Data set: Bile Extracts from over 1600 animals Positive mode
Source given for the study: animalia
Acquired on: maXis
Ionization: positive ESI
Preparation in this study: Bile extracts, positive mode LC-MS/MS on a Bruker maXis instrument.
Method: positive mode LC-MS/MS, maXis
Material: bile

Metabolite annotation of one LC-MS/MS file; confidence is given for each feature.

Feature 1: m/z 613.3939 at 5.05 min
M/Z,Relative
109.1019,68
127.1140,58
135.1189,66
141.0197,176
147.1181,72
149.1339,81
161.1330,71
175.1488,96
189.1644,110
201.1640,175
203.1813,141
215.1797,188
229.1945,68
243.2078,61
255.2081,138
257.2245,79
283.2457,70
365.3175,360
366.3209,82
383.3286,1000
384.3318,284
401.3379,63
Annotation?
C33H57O10+; most likely C33H56O10 as [M+H]+. No structure assigned.
Fragment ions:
  109.1019 = C8H13+
  141.0197 = C6H5O4+
  147.1181 = C11H15+
  149.1339 = C11H17+
  161.1330 = C12H17+
  175.1488 = C13H19+
  189.1644 = C14H21+
  201.1640 = C15H21+
  203.1813 = C15H23+
  215.1797 = C16H23+
  229.1945 = C17H25+
  283.2457 = C21H31+
  383.3286 = C27H43O+

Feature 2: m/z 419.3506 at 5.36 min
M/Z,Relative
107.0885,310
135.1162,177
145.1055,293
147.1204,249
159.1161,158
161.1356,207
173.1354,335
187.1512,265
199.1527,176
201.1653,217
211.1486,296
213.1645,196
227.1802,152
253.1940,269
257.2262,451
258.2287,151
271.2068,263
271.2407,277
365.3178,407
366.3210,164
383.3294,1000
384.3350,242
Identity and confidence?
Composition C27H47O3+; not identified further. Class: Steroids and steroid derivatives.
Fragment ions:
  135.1162 = C10H15+
  159.1161 = C12H15+
  201.1653 = C15H21+
  211.1486 = C16H19+
  213.1645 = C16H21+
  227.1802 = C17H23+ (C10H24O3 lost)
  257.2262 = C19H29+ (C8H18O3 lost)
  271.2407 = C20H31+ (C7H16O3 lost)
  365.3178 = C27H41+ (3 H2O lost)
  383.3294 = C27H43O+ (2 H2O lost)
Ranked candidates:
  CC(C)=CCCC(C)C1CCC2C3C(O)CC4CC(O)CCC4(C)C3CC(O)C12C as [M+H]+, p=15%
  5beta-cholestane-3alpha,7alpha,12alpha,26-tetrol, CC(CO)CCCC(C)C1CCC2C3C(O)CC4CC(O)CCC4(C)C3CC(O)C12C as [M+H-H2O]+, p=4%
  7alpha,12alpha-dihydroxy-5beta-cholestan-3-one, CC(C)CCCC(C)C1CCC2C3C(O)CC4CC(=O)CCC4(C)C3CC(O)C12C as [M+H]+, p=4%
  something else, p=77%

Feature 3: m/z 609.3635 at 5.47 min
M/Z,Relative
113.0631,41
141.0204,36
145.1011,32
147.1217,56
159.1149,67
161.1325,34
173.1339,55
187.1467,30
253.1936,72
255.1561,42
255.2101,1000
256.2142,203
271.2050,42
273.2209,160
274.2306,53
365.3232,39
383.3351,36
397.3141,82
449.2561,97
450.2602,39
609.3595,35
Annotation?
C33H53O10+; most likely C33H52O10 as [M+H]+. No structure assigned. Class: Steroids and steroid derivatives.
Fragment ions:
  173.1339 = C13H17+
  253.1936 = C19H25+
  255.2101 = C19H27+
  271.2050 = C19H27O+
  273.2209 = C19H29O+
  397.3141 = C27H41O2+
  449.2561 = C25H37O7+ (C8H16O3 lost)
  609.3595 = precursor

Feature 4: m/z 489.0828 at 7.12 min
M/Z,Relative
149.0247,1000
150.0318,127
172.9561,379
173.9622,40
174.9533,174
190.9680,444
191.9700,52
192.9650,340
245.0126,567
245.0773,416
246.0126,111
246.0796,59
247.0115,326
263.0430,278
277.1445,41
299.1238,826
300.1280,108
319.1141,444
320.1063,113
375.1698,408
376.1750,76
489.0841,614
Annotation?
C23H24Cl2NaO6+; most likely C23H24Cl2O6 as [M+Na]+. No structure assigned. Class: Benzene and substituted derivatives.
Fragment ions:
  149.0247 = C8H5O3+
  172.9561 = C7H3Cl2O+
  192.9650 = C7H3ClNaO3+
  247.0115 = C11H9ClNaO3+
  299.1238 = C16H20NaO4+ (C7H4Cl2O2 lost)
  319.1141 = C15H20NaO6+ (C8H4Cl2 lost)
  489.0841 = precursor

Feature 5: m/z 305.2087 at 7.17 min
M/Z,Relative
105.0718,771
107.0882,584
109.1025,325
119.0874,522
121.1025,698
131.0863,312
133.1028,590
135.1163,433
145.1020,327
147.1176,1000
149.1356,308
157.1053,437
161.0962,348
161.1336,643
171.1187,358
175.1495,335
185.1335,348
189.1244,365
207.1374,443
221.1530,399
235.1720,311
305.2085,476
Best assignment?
Formula only (level 4): ion C19H29O3+; adduct uncertain.
Fragment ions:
  105.0718 = C8H9+
  109.1025 = C8H13+ (C11H16O3 lost)
  119.0874 = C9H11+ (C10H18O3 lost)
  121.1025 = C9H13+ (C10H16O3 lost)
  131.0863 = C10H11+ (C9H18O3 lost)
  133.1028 = C10H13+ (C9H16O3 lost)
  135.1163 = C10H15+ (C9H14O3 lost)
  145.1020 = C11H13+ (C8H16O3 lost)
  147.1176 = C11H15+ (C8H14O3 lost)
  161.0962 = C11H13O+ (C8H16O2 lost)
  161.1336 = C12H17+ (C7H12O3 lost)
  171.1187 = C13H15+ (C6H14O3 lost)
  175.1495 = C13H19+ (C6H10O3 lost)
  185.1335 = C14H17+ (C5H12O3 lost)
  207.1374 = C13H19O2+ (C6H10O lost)
  221.1530 = C14H21O2+ (C5H8O lost)
  235.1720 = C15H23O2+ (C4H6O lost)
  305.2085 = precursor
